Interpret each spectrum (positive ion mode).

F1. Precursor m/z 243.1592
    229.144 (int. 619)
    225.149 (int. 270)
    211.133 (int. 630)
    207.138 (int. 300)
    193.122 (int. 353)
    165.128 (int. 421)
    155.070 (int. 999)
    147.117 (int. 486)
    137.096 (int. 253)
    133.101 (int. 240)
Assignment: Likely formula C13H22O4 ([M+H]+, ion C13H23O4+). Confidence 0.98. It comes off at 18.2 min.
Peak formulas, by exact mass: 133.101 C10H13+ loss of C3H10O4; 137.096 C9H13O+ loss of C4H10O3; 147.117 C11H15+ loss of C2H8O4; 155.070 C8H11O3+ loss of C5H12O; 165.128 C11H17O+ loss of C2H6O3; 193.122 C12H17O2+ loss of CH6O2; 207.138 C13H19O2+ loss of 2 H2O; 211.133 C12H19O3+ loss of CH4O; 225.149 C13H21O3+ loss of H2O; 229.144 C12H21O4+ loss of CH2

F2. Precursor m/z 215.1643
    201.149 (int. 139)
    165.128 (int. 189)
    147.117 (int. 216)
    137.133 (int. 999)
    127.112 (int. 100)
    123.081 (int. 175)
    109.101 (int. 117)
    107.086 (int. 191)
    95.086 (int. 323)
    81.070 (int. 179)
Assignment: Likely formula C12H22O3 ([M+H]+, ion C12H23O3+). Confidence 0.98. It comes off at 18.2 min.
Peak formulas, by exact mass: 81.070 C6H9+ loss of C6H14O3; 95.086 C7H11+ loss of C5H12O3; 107.086 C8H11+ loss of C4H12O3; 109.101 C8H13+ loss of C4H10O3; 127.112 C8H15O+ loss of C4H8O2; 137.133 C10H17+ loss of C2H6O3; 147.117 C11H15+ loss of CH8O3; 165.128 C11H17O+ loss of CH6O2; 201.149 C11H21O3+ loss of CH2

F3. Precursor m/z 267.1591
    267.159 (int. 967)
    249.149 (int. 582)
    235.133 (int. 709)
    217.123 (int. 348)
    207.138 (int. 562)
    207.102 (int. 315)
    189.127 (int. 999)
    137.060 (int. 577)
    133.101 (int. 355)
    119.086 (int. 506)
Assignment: Composition C15H23O4+; not identified further. Confidence 1.00. It comes off at 18.1 min.
Peak formulas, by exact mass: 119.086 C9H11+ loss of C6H12O4; 133.101 C10H13+ loss of C5H10O4; 137.060 C8H9O2+ loss of C7H14O2; 189.127 C13H17O+ loss of C2H6O3; 207.102 C12H15O3+ loss of C3H8O; 207.138 C13H19O2+ loss of C2H4O2; 217.123 C14H17O2+ loss of CH6O2; 235.133 C14H19O3+ loss of CH4O; 249.149 C15H21O3+ loss of H2O; 267.159 C15H23O4+ precursor

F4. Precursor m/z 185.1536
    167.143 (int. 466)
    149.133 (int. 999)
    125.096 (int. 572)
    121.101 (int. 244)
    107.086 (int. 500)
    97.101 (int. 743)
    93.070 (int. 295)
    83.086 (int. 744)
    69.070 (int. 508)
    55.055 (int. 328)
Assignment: Likely formula C11H20O2 ([M+H]+, ion C11H21O2+). Confidence 0.81. It comes off at 18.2 min.
Peak formulas, by exact mass: 55.055 C4H7+ loss of C7H14O2; 69.070 C5H9+ loss of C6H12O2; 83.086 C6H11+ loss of C5H10O2; 93.070 C7H9+ loss of C4H12O2; 97.101 C7H13+ loss of C4H8O2; 107.086 C8H11+ loss of C3H10O2; 121.101 C9H13+ loss of C2H8O2; 125.096 C8H13O+ loss of C3H8O; 149.133 C11H17+ loss of 2 H2O; 167.143 C11H19O+ loss of H2O

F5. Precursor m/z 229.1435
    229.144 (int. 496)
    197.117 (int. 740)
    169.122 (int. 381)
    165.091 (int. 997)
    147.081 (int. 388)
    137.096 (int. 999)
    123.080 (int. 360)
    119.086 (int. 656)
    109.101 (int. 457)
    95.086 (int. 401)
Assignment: Composition C12H21O4+; not identified further. Likely class: Fatty Acyls. Confidence 1.00. It comes off at 18.3 min.
Peak formulas, by exact mass: 95.086 C7H11+ loss of C5H10O4; 109.101 C8H13+ loss of C4H8O4; 119.086 C9H11+ loss of C3H10O4; 123.080 C8H11O+ loss of C4H10O3; 137.096 C9H13O+ loss of C3H8O3; 147.081 C10H11O+ loss of C2H10O3; 165.091 C10H13O2+ loss of C2H8O2; 169.122 C10H17O2+ loss of C2H4O2; 197.117 C11H17O3+ loss of CH4O; 229.144 C12H21O4+ precursor

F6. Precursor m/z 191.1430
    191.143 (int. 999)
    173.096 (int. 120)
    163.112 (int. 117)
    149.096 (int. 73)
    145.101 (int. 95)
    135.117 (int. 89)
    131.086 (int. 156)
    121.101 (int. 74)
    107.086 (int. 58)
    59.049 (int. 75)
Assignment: Composition C13H19O+; not identified further. Confidence 1.00. It comes off at 18.2 min.
Peak formulas, by exact mass: 59.049 C3H7O+ loss of C10H12; 107.086 C8H11+ loss of C5H8O; 121.101 C9H13+ loss of C4H6O; 131.086 C10H11+ loss of C3H8O; 135.117 C10H15+ loss of C3H4O; 145.101 C11H13+ loss of C2H6O; 149.096 C10H13O+ loss of C3H6; 163.112 C11H15O+ loss of C2H4; 191.143 C13H19O+ precursor

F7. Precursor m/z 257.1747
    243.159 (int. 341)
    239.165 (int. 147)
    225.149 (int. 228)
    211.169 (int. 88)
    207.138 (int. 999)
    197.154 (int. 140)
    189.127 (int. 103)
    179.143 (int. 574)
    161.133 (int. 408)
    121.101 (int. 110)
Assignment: Composition C14H25O4+; not identified further. Confidence 1.00. It comes off at 18.3 min.
Peak formulas, by exact mass: 121.101 C9H13+ loss of C5H12O4; 161.133 C12H17+ loss of C2H8O4; 179.143 C12H19O+ loss of C2H6O3; 189.127 C13H17O+ loss of CH8O3; 197.154 C12H21O2+ loss of C2H4O2; 207.138 C13H19O2+ loss of CH6O2; 211.169 C13H23O2+ loss of CH2O2; 225.149 C13H21O3+ loss of CH4O; 239.165 C14H23O3+ loss of H2O; 243.159 C13H23O4+ loss of CH2

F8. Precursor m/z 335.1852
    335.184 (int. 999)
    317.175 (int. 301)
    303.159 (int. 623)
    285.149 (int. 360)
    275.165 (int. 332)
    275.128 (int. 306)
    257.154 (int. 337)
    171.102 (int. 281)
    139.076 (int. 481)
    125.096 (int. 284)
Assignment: Composition C19H27O5+; not identified further. Confidence 0.99. It comes off at 18.1 min.
Peak formulas, by exact mass: 125.096 C8H13O+; 139.076 C8H11O2+ loss of C11H16O3; 171.102 C9H15O3+ loss of C10H12O2; 257.154 C17H21O2+ loss of C2H6O3; 275.128 C16H19O4+ loss of C3H8O; 275.165 C17H23O3+ loss of C2H4O2; 285.149 C18H21O3+ loss of CH6O2; 303.159 C18H23O4+ loss of CH4O; 317.175 C19H25O4+ loss of H2O; 335.184 C19H27O5+ precursor

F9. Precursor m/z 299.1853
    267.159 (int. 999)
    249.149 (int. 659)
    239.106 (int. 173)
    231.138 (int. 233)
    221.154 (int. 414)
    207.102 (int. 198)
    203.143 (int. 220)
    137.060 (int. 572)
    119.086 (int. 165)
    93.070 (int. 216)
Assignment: Likely formula C16H26O5 ([M+H]+, ion C16H27O5+). Confidence 0.78. It comes off at 18.1 min.
Peak formulas, by exact mass: 93.070 C7H9+; 119.086 C9H11+ loss of C7H16O5; 137.060 C8H9O2+ loss of C8H18O3; 203.143 C14H19O+ loss of C2H8O4; 221.154 C14H21O2+ loss of C2H6O3; 231.138 C15H19O2+ loss of CH8O3; 249.149 C15H21O3+ loss of CH6O2; 267.159 C15H23O4+ loss of CH4O

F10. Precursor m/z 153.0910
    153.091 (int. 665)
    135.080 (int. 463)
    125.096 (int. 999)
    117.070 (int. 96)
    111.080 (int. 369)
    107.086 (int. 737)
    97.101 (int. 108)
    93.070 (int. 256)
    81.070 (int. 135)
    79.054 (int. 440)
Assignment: Composition C9H13O2+; not identified further. Possibly formed in the source. Confidence 1.00. It comes off at 18.3 min.
Peak formulas, by exact mass: 79.054 C6H7+ loss of C3H6O2; 81.070 C6H9+ loss of C3H4O2; 93.070 C7H9+ loss of C2H4O2; 97.101 C7H13+ loss of C2O2; 107.086 C8H11+ loss of CH2O2; 111.080 C7H11O+ loss of C2H2O; 117.070 C9H9+ loss of 2 H2O; 125.096 C8H13O+ loss of CO; 135.080 C9H11O+ loss of H2O; 153.091 C9H13O2+ precursor

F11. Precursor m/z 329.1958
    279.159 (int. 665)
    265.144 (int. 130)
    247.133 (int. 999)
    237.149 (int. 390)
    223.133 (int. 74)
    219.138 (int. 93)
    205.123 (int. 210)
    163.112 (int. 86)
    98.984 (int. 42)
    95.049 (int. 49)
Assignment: Composition C17H29O6+; not identified further. Confidence 1.00. It comes off at 18.1 min.
Peak formulas, by exact mass: 95.049 C6H7O+; 163.112 C11H15O+ loss of C6H14O5; 219.138 C14H19O2+ loss of C3H10O4; 223.133 C13H19O3+ loss of C4H10O3; 237.149 C14H21O3+ loss of C3H8O3; 247.133 C15H19O3+ loss of C2H10O3; 265.144 C15H21O4+ loss of C2H8O2; 279.159 C16H23O4+ loss of CH6O2

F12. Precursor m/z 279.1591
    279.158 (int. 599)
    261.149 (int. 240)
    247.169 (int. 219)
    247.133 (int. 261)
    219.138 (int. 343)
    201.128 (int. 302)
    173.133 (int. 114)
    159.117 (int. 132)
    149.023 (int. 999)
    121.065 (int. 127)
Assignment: Composition C16H23O4+; not identified further. Confidence 1.00. It comes off at 18.1 min.
Peak formulas, by exact mass: 121.065 C8H9O+ loss of C8H14O3; 149.023 C8H5O3+ loss of C8H18O; 159.117 C12H15+ loss of C4H8O4; 173.133 C13H17+ loss of C3H6O4; 201.128 C14H17O+ loss of C2H6O3; 219.138 C14H19O2+ loss of C2H4O2; 247.133 C15H19O3+ loss of CH4O; 261.149 C16H21O3+ loss of H2O; 279.158 C16H23O4+ precursor

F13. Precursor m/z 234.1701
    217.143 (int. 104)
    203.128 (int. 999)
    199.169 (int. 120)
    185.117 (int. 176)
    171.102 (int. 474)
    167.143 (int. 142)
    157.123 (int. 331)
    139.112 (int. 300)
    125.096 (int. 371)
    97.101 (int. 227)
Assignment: Likely formula C11H20O4 ([M+NH4]+, ion C11H24NO4+). Confidence 0.97. It comes off at 18.1 min.
Peak formulas, by exact mass: 97.101 C7H13+ loss of C4H11NO4; 125.096 C8H13O+ loss of C3H11NO3; 139.112 C9H15O+ loss of C2H9NO3; 157.123 C9H17O2+ loss of C2H7NO2; 171.102 C9H15O3+ loss of C2H9NO; 185.117 C10H17O3+ loss of CH7NO; 203.128 C10H19O4+ loss of CH5N; 217.143 C11H21O4+ loss of NH3

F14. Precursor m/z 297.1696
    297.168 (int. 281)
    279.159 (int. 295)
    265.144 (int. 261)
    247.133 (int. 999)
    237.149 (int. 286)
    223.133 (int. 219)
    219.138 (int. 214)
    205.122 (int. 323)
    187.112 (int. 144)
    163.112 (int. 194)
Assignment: Composition C16H25O5+; not identified further. Confidence 1.00. It comes off at 18.2 min.
Peak formulas, by exact mass: 163.112 C11H15O+ loss of C5H10O4; 187.112 C13H15O+ loss of C3H10O4; 205.122 C13H17O2+ loss of C3H8O3; 219.138 C14H19O2+ loss of C2H6O3; 223.133 C13H19O3+ loss of C3H6O2; 237.149 C14H21O3+ loss of C2H4O2; 247.133 C15H19O3+ loss of CH6O2; 265.144 C15H21O4+ loss of CH4O; 279.159 C16H23O4+ loss of H2O; 297.168 C16H25O5+ precursor

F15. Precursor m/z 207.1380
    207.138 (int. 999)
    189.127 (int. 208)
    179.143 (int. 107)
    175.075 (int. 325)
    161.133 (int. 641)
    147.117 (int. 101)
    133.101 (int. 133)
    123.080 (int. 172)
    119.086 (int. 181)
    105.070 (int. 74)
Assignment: Composition C13H19O2+; not identified further. Confidence 1.00. It comes off at 18.2 min.
Peak formulas, by exact mass: 105.070 C8H9+ loss of C5H10O2; 119.086 C9H11+ loss of C4H8O2; 123.080 C8H11O+ loss of C5H8O; 133.101 C10H13+ loss of C3H6O2; 147.117 C11H15+ loss of C2H4O2; 161.133 C12H17+ loss of CH2O2; 179.143 C12H19O+ loss of CO; 189.127 C13H17O+ loss of H2O; 207.138 C13H19O2+ precursor

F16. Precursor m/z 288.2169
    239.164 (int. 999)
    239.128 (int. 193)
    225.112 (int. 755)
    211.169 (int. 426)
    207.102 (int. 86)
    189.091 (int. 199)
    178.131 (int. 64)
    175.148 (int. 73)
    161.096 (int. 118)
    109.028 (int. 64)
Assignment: Likely formula C15H26O4 ([M+NH4]+, ion C15H30NO4+). Confidence 0.94. It comes off at 18.2 min.
Peak formulas, by exact mass: 109.028 C6H5O2+ loss of C9H25NO2; 175.148 C13H19+ loss of C2H11NO4; 211.169 C13H23O2+ loss of C2H7NO2; 239.164 C14H23O3+ loss of CH7NO

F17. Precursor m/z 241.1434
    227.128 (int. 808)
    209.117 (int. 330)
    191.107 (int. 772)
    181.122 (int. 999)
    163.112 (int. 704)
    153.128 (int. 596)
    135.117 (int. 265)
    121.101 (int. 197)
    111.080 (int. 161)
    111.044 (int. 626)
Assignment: Composition C13H21O4+; not identified further. Confidence 0.99. It comes off at 18.1 min.
Peak formulas, by exact mass: 111.044 C6H7O2+ loss of C7H14O2; 111.080 C7H11O+ loss of C6H10O3; 121.101 C9H13+ loss of C4H8O4; 135.117 C10H15+ loss of C3H6O4; 153.128 C10H17O+ loss of C3H4O3; 163.112 C11H15O+ loss of C2H6O3; 181.122 C11H17O2+ loss of C2H4O2; 191.107 C12H15O2+ loss of CH6O2; 209.117 C12H17O3+ loss of CH4O; 227.128 C12H19O4+ loss of CH2

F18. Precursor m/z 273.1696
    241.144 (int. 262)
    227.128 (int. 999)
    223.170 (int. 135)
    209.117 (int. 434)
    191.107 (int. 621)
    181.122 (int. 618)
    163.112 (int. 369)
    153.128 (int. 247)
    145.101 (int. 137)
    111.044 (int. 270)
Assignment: Likely formula C14H24O5 ([M+H]+, ion C14H25O5+). Confidence 0.98. It comes off at 18.2 min.
Peak formulas, by exact mass: 111.044 C6H7O2+ loss of C8H18O3; 145.101 C11H13+ loss of C3H12O5; 153.128 C10H17O+ loss of C4H8O4; 163.112 C11H15O+ loss of C3H10O4; 181.122 C11H17O2+ loss of C3H8O3; 191.107 C12H15O2+ loss of C2H10O3; 209.117 C12H17O3+ loss of C2H8O2; 227.128 C12H19O4+ loss of C2H6O; 241.144 C13H21O4+ loss of CH4O

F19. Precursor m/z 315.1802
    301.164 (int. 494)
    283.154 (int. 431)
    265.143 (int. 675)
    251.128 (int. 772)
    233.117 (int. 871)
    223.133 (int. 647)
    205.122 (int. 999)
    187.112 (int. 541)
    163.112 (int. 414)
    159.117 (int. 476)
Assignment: Likely formula C16H26O6 ([M+H]+, ion C16H27O6+). Confidence 0.97. It comes off at 18.2 min.
Peak formulas, by exact mass: 159.117 C12H15+ loss of C4H12O6; 163.112 C11H15O+ loss of C5H12O5; 187.112 C13H15O+ loss of C3H12O5; 205.122 C13H17O2+ loss of C3H10O4; 223.133 C13H19O3+ loss of C3H8O3; 233.117 C14H17O3+ loss of C2H10O3; 251.128 C14H19O4+ loss of C2H8O2; 265.143 C15H21O4+ loss of CH6O2; 283.154 C15H23O5+ loss of CH4O; 301.164 C15H25O6+ loss of CH2

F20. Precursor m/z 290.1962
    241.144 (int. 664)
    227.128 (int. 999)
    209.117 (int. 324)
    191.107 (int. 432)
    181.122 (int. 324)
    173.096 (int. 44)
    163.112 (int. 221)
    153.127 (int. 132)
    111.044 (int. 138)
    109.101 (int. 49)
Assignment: Likely formula C14H24O5 ([M+NH4]+, ion C14H28NO5+). Confidence 1.00. It comes off at 18.1 min.
Peak formulas, by exact mass: 109.101 C8H13+ loss of C6H15NO5; 111.044 C6H7O2+ loss of C8H21NO3; 153.127 C10H17O+ loss of C4H11NO4; 163.112 C11H15O+ loss of C3H13NO4; 173.096 C12H13O+ loss of C2H15NO4; 181.122 C11H17O2+ loss of C3H11NO3; 191.107 C12H15O2+ loss of C2H13NO3; 209.117 C12H17O3+ loss of C2H11NO2; 227.128 C12H19O4+ loss of C2H9NO; 241.144 C13H21O4+ loss of CH7NO

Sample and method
Listed for the study as a whole: Synechococcus, environmental samples
Acquired on: Q Exactive HF
Preparation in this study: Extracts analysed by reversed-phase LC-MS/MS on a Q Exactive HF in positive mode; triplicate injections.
Method: positive mode LC-MS/MS, Q Exactive HF
Data set: DOM Interlab-LCMS 2021 - Lab24
